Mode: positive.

{"id": 1, "precursor_mz": 798.6359, "z": "1+", "peak_mz": [184.073, 798.632], "I": [100.0, 7.3], "annotation": ["C5H15NO4P+", "precursor"]}
Result: C46H89NO7P+; most likely C46H88NO7P as [M+H]+. No structure assigned. Likely class: Glycerophospholipids.

{"id": 2, "precursor_mz": 572.5244, "z": "1+", "peak_mz": [299.258, 537.487, 313.272, 327.291, 73.918, 292.281, 239.988, 61.914], "I": [100.0, 91.8, 73.8, 51.4, 34.2, 32.8, 31.7, 27.3], "annotation": ["C18H35O3+", "C34H65O4+ (H2O + NH3 lost)", "C19H37O3+", "", "", "", "", ""]}
Result: DG 31:0, C34H66O5, [M+NH4]+; diacylglycerol by its class-specific fragments.

{"id": 3, "precursor_mz": 772.5850, "z": "1+", "peak_mz": [184.073, 631.564, 265.252], "I": [100.0, 43.1, 2.4], "annotation": ["C5H15NO4P+", "C41H75O4+", ""]}
Result: The ion is C43H83NO8P+. Likely class: Glycerophospholipids.

{"id": 4, "precursor_mz": 728.5594, "z": "1+", "peak_mz": [337.272, 365.302, 339.286, 659.596, 235.963, 467.152, 117.140], "I": [100.0, 43.9, 31.8, 27.2, 25.6, 24.6, 21.7], "annotation": ["C21H37O3+", "C23H41O3+", "", "", "", "", ""]}
Result: The ion is C41H79NO7P+. Likely class: Glycerophospholipids.

{"id": 5, "precursor_mz": 720.5906, "z": "1+", "peak_mz": [184.073, 605.545, 579.532, 112.001, 296.279], "I": [100.0, 10.8, 10.1, 2.7, 2.7], "annotation": ["C5H15NO4P+", "", "C37H71O4+", "", ""]}
Result: [M+H]+ of PC O-32:0, C40H82NO7P (rule-based lipid annotation). Sum composition; the individual chains are not resolved.

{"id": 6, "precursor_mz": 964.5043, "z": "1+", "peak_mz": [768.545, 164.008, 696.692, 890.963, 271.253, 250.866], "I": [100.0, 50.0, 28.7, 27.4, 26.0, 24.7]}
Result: No confident match or formula.

{"id": 7, "precursor_mz": 799.6691, "z": "1+", "peak_mz": [184.073, 185.077, 528.094, 452.390, 727.323], "I": [100.0, 2.4, 2.3, 2.2, 2.1], "annotation": ["C5H15NO4P+", "", "", "", ""]}
Result: Lipid: SM 41:2;O2 (C46H91N2O6P, [M+H]+).

{"id": 8, "precursor_mz": 566.5510, "z": "1+", "peak_mz": [264.268, 548.537, 282.277, 527.721, 553.273], "I": [100.0, 20.1, 14.2, 10.3, 9.1], "annotation": ["C18H34N+", "C36H70NO2+ (H2O lost)", "C18H36NO+", "", ""]}
Result: ceramide; Cer 18:1;O2/18:0; C36H71NO3; [M+H]+.

{"id": 9, "precursor_mz": 796.5839, "z": "1+", "peak_mz": [184.073, 655.565, 369.336], "I": [100.0, 17.2, 7.3], "annotation": ["C5H15NO4P+", "C43H75O4+", "C23H45O3+"]}
Result: The ion is C45H83NO8P+. Likely class: Glycerophospholipids.

{"id": 10, "precursor_mz": 814.6311, "z": "1+", "peak_mz": [184.073, 814.630], "I": [100.0, 6.0], "annotation": ["C5H15NO4P+", "precursor"]}
Result: C46H89NO8P+; most likely C46H88NO8P as [M+H]+. No structure assigned. Likely class: Glycerophospholipids.

{"id": 11, "precursor_mz": 748.6219, "z": "1+", "peak_mz": [184.073, 607.556, 748.616, 185.077, 186.077, 606.550], "I": [100.0, 18.2, 7.7, 6.4, 2.4, 2.2], "annotation": ["C5H15NO4P+", "", "precursor", "", "", ""]}
Result: Lipid: PC O-34:0 (C42H86NO7P, [M+H]+).

{"id": 12, "precursor_mz": 772.6207, "z": "1+", "peak_mz": [184.073, 631.564, 772.618], "I": [100.0, 31.3, 7.0], "annotation": ["C5H15NO4P+", "C41H75O4+", "precursor"]}
Result: [M+H]+ of PC O-36:2, C44H86NO7P.

{"id": 13, "precursor_mz": 754.5738, "z": "1+", "peak_mz": [363.289, 391.320, 392.289, 81.070, 613.551, 643.928, 109.100, 95.085, 389.985, 93.070, 106.074, 66.982], "I": [100.0, 34.2, 29.1, 13.3, 11.5, 8.1, 7.8, 7.3, 6.9, 6.9, 6.0, 5.4], "annotation": ["C23H39O3+", "C25H43O3+", "", "C6H9+", "C41H73O3+", "", "C8H13+", "C7H11+", "", "C7H9+", "", ""]}
Result: The ion is C43H81NO7P+. Likely class: Glycerophospholipids.

{"id": 14, "precursor_mz": 786.6364, "z": "1+", "peak_mz": [184.073, 757.489, 364.119, 781.357, 523.582, 316.116, 101.919, 96.021], "I": [100.0, 3.0, 2.7, 2.6, 2.5, 2.2, 2.1, 2.0], "annotation": ["C5H15NO4P+", "", "", "", "", "", "", ""]}
Result: The ion is C45H89NO7P+. Likely class: Glycerophospholipids.

{"id": 15, "precursor_mz": 788.6162, "z": "1+", "peak_mz": [184.073, 788.614], "I": [100.0, 6.0], "annotation": ["C5H15NO4P+", "precursor"]}
Result: C44H87NO8P+; most likely C44H86NO8P as [M+H]+. No structure assigned. Likely class: Glycerophospholipids.

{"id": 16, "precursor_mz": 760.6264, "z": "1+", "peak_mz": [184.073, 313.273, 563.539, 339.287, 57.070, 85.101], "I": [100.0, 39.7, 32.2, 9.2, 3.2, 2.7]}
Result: Not annotated.

{"id": 17, "precursor_mz": 824.6516, "z": "1+", "peak_mz": [184.073], "I": [100.0], "annotation": ["C5H15NO4P+"]}
Result: Lipid: PC O-40:4 (C48H90NO7P, [M+H]+).

{"id": 18, "precursor_mz": 760.5857, "z": "1+", "peak_mz": [184.073, 339.289, 563.540, 313.274, 619.561, 760.589, 57.070, 71.086, 132.867, 676.796, 373.374, 678.362, 502.006, 85.101, 737.848, 57.033], "I": [100.0, 18.5, 14.2, 10.9, 5.4, 5.2, 3.2, 2.9, 2.6, 2.5, 2.3, 2.3, 2.3, 2.3, 2.2, 2.2], "annotation": ["C5H15NO4P+", "C21H39O3+", "C37H71O3+", "C22H35N+•", "", "precursor", "", "", "", "", "", "", "", "", "", ""]}
Result: The ion is C42H83NO8P+. Likely class: Glycerophospholipids.

{"id": 19, "precursor_mz": 636.5561, "z": "1+", "peak_mz": [601.517, 313.271, 363.289, 492.651, 177.890, 51.902, 176.099, 119.883, 122.837], "I": [100.0, 97.8, 49.2, 41.1, 36.8, 36.7, 35.4, 34.9, 34.2], "annotation": ["C39H69O4+ (H2O + NH3 lost)", "", "C23H39O3+", "", "", "", "", "", ""]}
Result: Level 3: DG 16:0_20:3 | C39H70O5 | [M+NH4]+.

{"id": 20, "precursor_mz": 730.5766, "z": "1+", "peak_mz": [339.287, 392.293, 709.746, 193.021], "I": [100.0, 43.1, 34.4, 34.1], "annotation": ["C21H39O3+", "", "", ""]}
Result: The ion is C41H81NO7P+. Likely class: Glycerophospholipids.

{"id": 21, "precursor_mz": 848.6521, "z": "1+", "peak_mz": [184.073, 513.340, 225.895, 312.254, 59.904, 125.828, 120.140, 75.881], "I": [100.0, 6.4, 6.2, 5.7, 5.6, 5.5, 5.4, 4.9], "annotation": ["C5H15NO4P+", "", "", "C18H34NO3+", "", "", "", ""]}
Result: ether phosphatidylcholine; PC O-42:6; C50H90NO7P; [M+H]+.

{"id": 22, "precursor_mz": 748.6217, "z": "1+", "peak_mz": [184.073, 185.076, 186.077], "I": [100.0, 25.5, 9.8], "annotation": ["C5H15NO4P+", "", ""]}
Result: [M+H]+ of PC O-34:0, C42H86NO7P.

{"id": 23, "precursor_mz": 798.6351, "z": "1+", "peak_mz": [184.073, 798.633, 739.548, 86.096], "I": [100.0, 8.8, 3.4, 2.2], "annotation": ["C5H15NO4P+", "precursor", "", ""]}
Result: Level 3: PC O-38:3 | C46H88NO7P | [M+H]+.

{"id": 24, "precursor_mz": 788.6143, "z": "1+", "peak_mz": [184.073, 788.615], "I": [100.0, 7.5], "annotation": ["C5H15NO4P+", "precursor"]}
Result: Level 3: PC 36:1 | C44H86NO8P | [M+H]+. Only the total of carbons and double bonds is known.

{"id": 25, "precursor_mz": 760.6210, "z": "1+", "peak_mz": [184.073, 619.564], "I": [100.0, 17.7], "annotation": ["C5H15NO4P+", "C40H75O4+"]}
Result: Lipid: PC O-35:1 (C43H86NO7P, [M+H]+). Only the total of carbons and double bonds is known.

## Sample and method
Source: Homo sapiens
MS platform: Thermo Q Exactive Orbitrap
Strain: CWR22res
Extract: butanol-methanol 1:1
Genotype: THEM6 overexpression
Material: prostate cancer cells
This injection: chromatography: Reversed phase; Acquity CSH C18 (100 x 2.1mm, 1.7um); condition: CWR22res_T6_OE
Data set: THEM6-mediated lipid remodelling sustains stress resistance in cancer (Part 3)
